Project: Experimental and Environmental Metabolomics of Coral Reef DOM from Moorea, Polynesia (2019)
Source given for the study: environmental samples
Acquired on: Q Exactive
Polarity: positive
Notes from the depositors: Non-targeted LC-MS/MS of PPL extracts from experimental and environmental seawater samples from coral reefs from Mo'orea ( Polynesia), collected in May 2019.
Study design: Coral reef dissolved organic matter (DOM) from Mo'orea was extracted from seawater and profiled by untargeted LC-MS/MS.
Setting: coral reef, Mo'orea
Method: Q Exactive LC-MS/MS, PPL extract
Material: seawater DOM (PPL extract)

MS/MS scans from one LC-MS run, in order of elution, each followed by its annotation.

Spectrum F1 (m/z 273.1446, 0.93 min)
strong (>30%): 214.1313 273.1445 [C12H21N2O5+ (precursor)]
medium (5-30%): 258.1213 [C11H18N2O5+•]
weak (<5%): 81.0334 [C5H5O+] 83.0493 [C5H7O+] 95.0490 [C6H7O+] 96.0441 [C5H6NO+] 98.0598 [C5H8NO+] 110.0598 [C6H8NO+] 111.0441 [C6H7O2+] 121.0645 [C8H9O+] 125.0591 [C7H9O2+] 127.0385 [C6H7O3+] 128.0811 136.0751 [C8H10NO+] 138.0545 [C7H8NO2+] 138.0910 [C8H12NO+] 140.0703 [C7H10NO2+] 141.0657 [C6H9N2O2+] 147.0799 [C10H11O+] 149.0592 [C9H9O2+] 152.0705 [C8H10NO2+] 165.1020 [C9H13N2O+] 166.0860 [C9H12NO2+] 181.0978 [C9H13N2O2+ loss of C3H8O3] 183.1125 [C9H15N2O2+ loss of C3H6O3] 199.1082 [C9H15N2O3+ loss of C3H6O2] 211.1563 227.1028 [C10H15N2O4+ loss of C2H6O] 227.1398 [C11H19N2O3+ loss of CH2O2] 229.0969 231.0971 [C9H15N2O5+ loss of C3H6] 231.1340 [C10H19N2O4+ loss of C2H2O] 241.1176 [C11H17N2O4+ loss of CH4O] 255.0978 255.1339 [C12H19N2O4+ loss of H2O]
The ion is C12H21N2O5+. Class: Carboxylic acids and derivatives. (p = 1.00)

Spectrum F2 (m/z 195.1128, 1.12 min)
strong (>30%): 89.0598 195.1127 [C10H15N2O2+ (precursor)]
medium (5-30%): 133.0860 153.1022 [C8H13N2O+ loss of C2H2O] 177.1021 [C10H13N2O+ loss of H2O]
weak (<5%): 93.0699 105.0703 107.0491 107.0702 107.0856 [C8H11+ loss of C2H4N2O2] 121.0646 121.1013 135.0805 [C9H11O+ loss of CH4N2O] 135.0916 136.0760 [C8H10NO+ loss of C2H5NO] 138.0661 149.0597 149.0960 150.0910 151.0967 154.0866 [C8H12NO2+ loss of C2H3N] 167.0819 167.1183 [C9H15N2O+ loss of CO] 178.0860
The ion is C10H15N2O2+. (p = 1.00)

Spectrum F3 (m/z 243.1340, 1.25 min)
strong (>30%): 243.1331 [C11H19N2O4+ (precursor)]
medium (5-30%): 110.0601 [C6H8NO+] 116.0707 [C5H10NO2+] 140.0707 [C7H10NO2+] 184.0970 [C9H14NO3+ loss of C2H5NO] 201.1235 [C9H17N2O3+ loss of C2H2O] 225.1252
weak (<5%): 81.0697 [C6H9+] 82.0650 [C5H8N+] 83.0490 [C5H7O+] 94.0647 [C6H8N+] 95.0486 [C6H7O+] 96.0803 [C6H10N+] 97.0646 [C6H9O+] 98.0596 [C5H8NO+] 105.0694 [C8H9+] 107.0849 [C8H11+] 109.0650 [C7H9O+] 112.0751 [C6H10NO+] 124.0753 [C7H10NO+] 125.0591 [C7H9O2+] 126.0542 [C6H8NO2+] 127.0861 [C6H11N2O+] 137.0592 [C8H9O2+] 139.0862 [C7H11N2O+] 151.0748 [C9H11O2+ loss of C2H8N2O2] 152.0708 [C8H10NO2+ loss of C3H9NO2] 168.0649 [C8H10NO3+ loss of C3H9NO] 169.0972 [C8H13N2O2+ loss of C3H6O2] 179.0694 [C10H11O3+ loss of CH8N2O] 183.1126 [C9H15N2O2+ loss of C2H4O2] 197.0916 [C9H13N2O3+ loss of C2H6O] 197.1286 [C10H17N2O2+ loss of CH2O2] 199.1067 211.1065 225.1601
The ion is C11H19N2O4+. (p = 0.99)

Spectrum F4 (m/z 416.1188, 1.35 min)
strong (>30%): 271.0967 [C16H15O4+] 299.0912 317.0655 [C16H13O7+ loss of CH9NO4] 317.1026 335.0783 335.1110 345.0973 353.0836 363.0677 363.1094 381.0820 [C17H17O10+ loss of H2O + NH3] 381.1198 399.1381
medium (5-30%): 81.0339 [C5H5O+] 87.0442 [C4H7O2+] 99.0441 [C5H7O2+] 111.0441 [C6H7O2+] 127.0392 [C6H7O3+] 141.0545 [C7H9O3+] 159.0804 [C11H11O+] 201.0908 [C13H13O2+] 227.0708 [C14H11O3+] 227.1071 [C15H15O2+] 243.0659 [C14H11O4+] 243.1021 [C15H15O3+] 245.0811 [C14H13O4+] 255.1017 [C16H15O3+] 257.0811 [C15H13O4+] 273.1129 [C16H17O4+] 289.0717 [C15H13O6+] 289.1079 [C16H17O5+] 291.0875 [C15H15O6+] 353.1230 380.1006 398.1095 [C17H20NO10+ loss of H2O] 399.0903
The ion is C17H22NO11+. (p = 0.97)

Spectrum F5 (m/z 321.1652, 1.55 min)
strong (>30%): 138.0551 [C7H8NO2+] 168.0657 [C8H10NO3+] 186.0762 [C8H12NO4+] 276.1079 [C11H18NO7+ loss of C2H7N]
medium (5-30%): 126.0551 [C6H8NO2+] 144.0656 [C6H10NO3+] 180.1021 [C10H14NO2+] 303.0975 303.1334
weak (<5%): 84.0445 96.0444 98.0602 [C5H8NO+] 275.1023 303.1650
The ion is C13H25N2O7+. (p = 1.00)

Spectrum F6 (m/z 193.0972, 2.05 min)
strong (>30%): 130.0652 [C9H8N+ loss of CH5NO2] 132.0808 [C9H10N+ loss of CH3NO2]
medium (5-30%): 87.0441 [C4H7O2+] 117.0574 [C8H7N+•] 132.0445 [C8H6NO+ loss of C2H7NO] 146.0601 [C9H8NO+ loss of CH5NO] 157.0762 [C10H9N2+ loss of 2 H2O] 158.0602 [C10H8NO+ loss of H2O + NH3] 175.0867 [C10H11N2O+ loss of H2O] 193.0974 [C10H13N2O2+ (precursor)]
weak (<5%): 94.0651 105.0701 106.0651 115.0542 [C9H7+ loss of CH6N2O2] 119.0493 120.0525 133.0648 147.0805 176.0705
C10H13N2O2+; most likely C10H12N2O2 as [M+H]+. No structure assigned. (p = 0.77)

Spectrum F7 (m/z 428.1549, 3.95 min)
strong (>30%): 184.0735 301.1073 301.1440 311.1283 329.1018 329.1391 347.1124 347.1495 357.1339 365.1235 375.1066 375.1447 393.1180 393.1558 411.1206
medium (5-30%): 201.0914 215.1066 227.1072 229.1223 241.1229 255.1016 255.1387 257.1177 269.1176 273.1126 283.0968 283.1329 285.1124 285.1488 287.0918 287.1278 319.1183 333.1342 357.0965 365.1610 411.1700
No confident match or formula.

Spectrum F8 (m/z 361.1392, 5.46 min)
strong (>30%): 255.1134 [C15H15N2O2+] 273.1235 [C15H17N2O3+ loss of C3H4O3] 283.1079 [C16H15N2O3+ loss of C2H6O3] 301.1183 [C16H17N2O4+ loss of C2H4O2]
medium (5-30%): 129.0181 [C5H5O4+] 178.0861 [C10H12NO2+] 185.1087 199.1246 200.0943 213.1024 [C13H13N2O+] 227.1200 241.0970 [C14H13N2O2+] 252.1314 290.1835 297.1496 308.1943 315.1306 326.2030 333.1442 [C17H21N2O5+ loss of CO] 343.1224 343.1591
weak (<5%): 95.0854 107.0856 [C8H11+] 109.0650 119.0859 145.1013 [C11H13+] 157.1015 159.1168 187.1118 206.1257 234.1208 255.1383 [C17H19O2+] 269.1541 271.1087 [C15H15N2O3+ loss of C3H6O3] 297.1197 326.1338
C18H21N2O6+; most likely C18H20N2O6 as [M+H]+. No structure assigned. (p = 0.93).
Structure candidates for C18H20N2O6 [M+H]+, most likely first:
- CC1=C(CCC(=O)O)C(=Cc2[nH]c(C=O)c(C)c2CCC(=O)O)NC1=O (in silico), p=9%
- Cc1c(-c2[nH]c(C=O)c(CCC(=O)O)c2C)[nH]c(C=O)c1CCC(=O)O (in silico), p=3%
- Cc1c(C=O)[nH]c(-c2[nH]c(C=O)c(C)c2CCC(=O)O)c1CCC(=O)O (in silico), p=3%
- not listed, p=85%

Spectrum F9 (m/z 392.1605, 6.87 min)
strong (>30%): 160.0758 [C10H10NO+] 189.1024 [C11H13N2O+] 202.0863 [C12H12NO2+] 245.0923 [C13H13N2O3+]
medium (5-30%): 107.0492 [C7H7O+] 118.0652 [C8H8N+] 130.0652 [C9H8N+] 149.0235 [C8H5O3+] 158.0603 [C10H8NO+] 172.0758 [C11H10NO+] 174.0914 [C11H12NO+] 199.0867 [C12H11N2O+] 200.0706 [C12H10NO2+] 201.1025 [C12H13N2O+] 217.0975 [C12H13N2O2+] 227.0818 [C13H11N2O2+] 229.0981 [C13H13N2O2+] 275.1190 [C18H15N2O+] 315.1137 [C20H15N2O2+ loss of C2H7NO2] 357.1703 374.1522 375.1818 392.1659
weak (<5%): 126.0551 146.0600 150.0272 174.0553 184.0758 [C12H10NO+] 219.1149 257.0927 [C14H13N2O3+] 301.1341 [C20H17N2O+ loss of C2H5NO3] 311.1645 319.1447 329.1756 339.1597 346.1552 [C21H20N3O2+ loss of CH2O2]
C22H22N3O4+; most likely C22H21N3O4 as [M+H]+. No structure assigned. (p = 0.96).
Structure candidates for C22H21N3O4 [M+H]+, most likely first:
- N#CCCOc1ccc(C2OC(c3c[nH]c4ccccc34)C(=O)NC2CO)cc1, p=23%
- N#CCCOc1ccc(C(O)C2COC(c3c[nH]c4ccccc34)C(=O)N2)cc1, p=13%
- not listed, p=64%

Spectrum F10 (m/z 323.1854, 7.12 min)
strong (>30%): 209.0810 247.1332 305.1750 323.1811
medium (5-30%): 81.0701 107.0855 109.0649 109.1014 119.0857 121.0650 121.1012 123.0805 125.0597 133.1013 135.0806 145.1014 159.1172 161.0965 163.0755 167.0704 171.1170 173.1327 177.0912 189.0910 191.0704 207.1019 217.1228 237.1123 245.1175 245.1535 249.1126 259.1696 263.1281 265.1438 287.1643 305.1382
Unknown.

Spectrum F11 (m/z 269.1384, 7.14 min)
strong (>30%): 223.1330 [C13H19O3+ loss of CH2O2] 251.1280 [C14H19O4+ loss of H2O]
medium (5-30%): 123.0441 [C7H7O2+] 125.0598 [C7H9O2+] 167.0704
weak (<5%): 121.0648 [C8H9O+] 149.0599 [C9H9O2+] 205.1224 [C13H17O2+ loss of CH2O2 + H2O] 269.1361 [C14H21O5+ (precursor)]
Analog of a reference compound (CC(C(=O)O)=C1CCC2(C)CCC(O)C(C)C2C1=O); mass difference +1.9793, +O -CH2. So [M+H]+ of C14H20O5. The link is tentative.

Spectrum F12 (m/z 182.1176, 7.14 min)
strong (>30%): 150.0914 [C9H12NO+ loss of CH4O]
medium (5-30%): 122.0965 [C8H12N+ loss of C2H4O2] 182.1176 [C10H16NO2+ (precursor)]
weak (<5%): 107.0730
C10H16NO2+; most likely C10H15NO2 as [M+H]+. No structure assigned. (p = 0.93)

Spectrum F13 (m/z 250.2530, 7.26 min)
strong (>30%): 250.2531 [C17H32N+ (precursor)]
medium (5-30%): 105.0699 [C8H9+] 182.0496
weak (<5%): 81.0700 [C6H9+] 95.0854 [C7H11+] 109.1012 [C8H13+] 123.1167 [C9H15+] 174.0313 194.0497 204.0477 204.1402 218.0282 232.1400 232.2058
The ion is C17H32N+. (p = 0.90)

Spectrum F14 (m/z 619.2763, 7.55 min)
strong (>30%): 448.1869 [C25H26N3O5+] 466.1978 [C25H28N3O6+]
medium (5-30%): 89.0598 148.0758 [C9H10NO+] 253.1346 [C16H17N2O+] 327.1324 430.1768 [C25H24N3O4+] 436.1874 [C24H26N3O5+] 454.1978 [C24H28N3O6+] 555.2621 [C32H35N4O5+ loss of CH2O2 + H2O] 565.2458 [C33H33N4O5+ loss of 3 H2O] 573.2745 583.2547 [C33H35N4O6+ loss of 2 H2O] 601.2657 [C33H37N4O7+ loss of H2O]
weak (<5%): 87.0443 101.0596 [C5H9O2+] 105.0700 115.0756 120.0808 121.1011 122.0600 122.0966 [C8H12N+] 133.0862 251.1184 [C16H15N2O+] 273.1235 274.1315 281.1279 301.1198 347.1622 360.1706 388.1675 402.1809 418.1769 420.1932 527.2663 619.2792 [C33H39N4O8+ (precursor)]
C33H39N4O8+; most likely C33H38N4O8 as [M+H]+. No structure assigned. Class: Tetrapyrroles and derivatives. (p = 0.99)

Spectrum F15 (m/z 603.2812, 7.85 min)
strong (>30%): 150.0914 [C9H12NO+] 436.1869 [C24H26N3O5+] 448.1869 [C25H26N3O5+]
medium (5-30%): 430.1763 [C25H24N3O4+] 466.1973 [C25H28N3O6+]
weak (<5%): 122.0602 [C7H8NO+] 122.0966 [C8H12N+] 327.1344 [C18H19N2O4+] 402.1812 408.1927 418.1768 420.1909 585.2707 [C33H37N4O6+ loss of H2O]
C33H39N4O7+; most likely C33H38N4O7 as [M+H]+. No structure assigned. Class: Tetrapyrroles and derivatives. (p = 0.99).
Structure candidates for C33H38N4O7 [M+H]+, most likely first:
- CCc1c(Cc2[nH]c3c(c2C)C(=O)CC3=C2N=C(C=C3NC(=O)C(C(O)CO)=C3C)C(C)C2CCC(=O)O)[nH]c(C=O)c1C (in silico), p=15%
- not listed, p=85%

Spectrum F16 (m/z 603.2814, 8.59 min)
strong (>30%): 150.0914 [C9H12NO+] 436.1869 [C24H26N3O5+] 448.1869 [C25H26N3O5+]
medium (5-30%): 122.0965 [C8H12N+] 327.1341 [C18H19N2O4+] 430.1761 [C25H24N3O4+] 454.1974 [C24H28N3O6+] 585.2708 [C33H37N4O6+ loss of H2O] 603.2815 [C33H39N4O7+ (precursor)]
weak (<5%): 106.0651 107.0730 122.0601 303.1340 408.1916 [C23H26N3O4+] 418.1762 [C24H24N3O4+] 466.1977 567.2607
C33H39N4O7+; most likely C33H38N4O7 as [M+H]+. No structure assigned. (p = 0.99).
Structure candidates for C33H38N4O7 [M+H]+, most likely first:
- CCc1c(Cc2[nH]c3c(c2C)C(=O)CC3=C2N=C(C=C3NC(=O)C(C(O)CO)=C3C)C(C)C2CCC(=O)O)[nH]c(C=O)c1C (in silico), p=15%
- not listed, p=85%

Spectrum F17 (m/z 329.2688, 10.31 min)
strong (>30%): 81.0701 [C6H9+] 83.0857 [C6H11+] 93.0700 [C7H9+] 95.0856 [C7H11+] 97.1013 [C7H13+] 107.0856 [C8H11+] 109.1013 [C8H13+] 121.1012 [C9H13+] 123.1169 [C9H15+] 135.1169 [C10H15+] 149.1326 [C11H17+] 219.2110 [C16H27+] 237.2215 [C16H29O+ loss of C3H8O3] 311.2587 [C19H35O3+ loss of H2O]
medium (5-30%): 79.0544 [C6H7+] 85.1014 [C6H13+] 97.0649 [C6H9O+] 111.0805 [C7H11O+] 111.1170 [C8H15+] 125.0963 [C8H13O+] 137.1326 [C10H17+] 139.1118 [C9H15O+] 153.1275 [C10H17O+] 163.1484 [C12H19+] 175.0757 177.1639 [C13H21+] 255.2324 [C16H31O2+ loss of C3H6O2]
weak (<5%): 85.0649 [C5H9O+] 95.0494 99.0805 133.1012 141.1272 151.1482 [C11H19+] 167.1432 229.1995 284.2589
The ion is C19H37O4+. Class: Glycerolipids. (p = 1.00)

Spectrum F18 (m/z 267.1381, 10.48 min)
strong (>30%): 161.0598 [C10H9O2+] 267.1381 [C18H19O2+ (precursor)]
medium (5-30%): 98.9842 238.0990 [C16H14O2+•] 249.1282 [C18H17O+ loss of H2O]
weak (<5%): 81.0702 85.0647 95.0856 [C7H11+] 107.0854 109.1012 117.0696 121.1011 123.1169 133.0650 135.1171
The ion is C18H19O2+. (p = 0.99)

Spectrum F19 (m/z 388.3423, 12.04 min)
strong (>30%): 101.0598 [C5H9O2+] 111.0441 [C6H7O2+] 129.0547 [C6H9O3+] 147.0653 [C6H11O4+]
weak (<5%): 83.0492 [C5H7O+] 241.1798 259.1907 [C14H27O4+]
The ion is C22H46NO4+. (p = 1.00)
